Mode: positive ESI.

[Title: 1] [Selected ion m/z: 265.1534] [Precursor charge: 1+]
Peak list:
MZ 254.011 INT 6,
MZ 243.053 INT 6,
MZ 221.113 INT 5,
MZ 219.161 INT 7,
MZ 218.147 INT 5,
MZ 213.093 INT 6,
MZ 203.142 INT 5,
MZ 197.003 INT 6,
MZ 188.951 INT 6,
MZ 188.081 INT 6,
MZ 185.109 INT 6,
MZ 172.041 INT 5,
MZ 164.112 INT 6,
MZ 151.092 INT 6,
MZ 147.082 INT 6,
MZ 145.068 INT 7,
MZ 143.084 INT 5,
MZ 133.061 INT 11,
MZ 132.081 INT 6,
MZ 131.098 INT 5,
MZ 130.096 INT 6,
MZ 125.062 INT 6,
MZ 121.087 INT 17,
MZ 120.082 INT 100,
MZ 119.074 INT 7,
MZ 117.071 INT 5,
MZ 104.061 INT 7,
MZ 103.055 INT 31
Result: C14H21N2O3+; most likely C14H20N2O3 as [M+H]+. No structure assigned. Likely class: Carboxylic acids and derivatives. Retention time: 1.2 min.
Peak formulas, by exact mass: m/z 103.055 C8H7+; m/z 117.071 C9H9+; m/z 120.082 C8H10N+; m/z 132.081 C9H10N+; m/z 133.061 C4H9N2O3+; m/z 147.082 C10H11O+; m/z 185.109 C12H13N2+ loss of C2H8O3
Candidates for C14H20N2O3 [M+H]+, with the chance of each: Phenylalanylvaline, CC(C)C(NC(=O)C(N)Cc1ccccc1)C(=O)O: 0.15; not listed: 0.85

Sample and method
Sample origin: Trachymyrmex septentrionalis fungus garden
Mass spectrometer: maXis
Time: day 0
Material: fungus garden
Treatment: PBS control
Extract: dichloromethane:methanol 2:1
Project: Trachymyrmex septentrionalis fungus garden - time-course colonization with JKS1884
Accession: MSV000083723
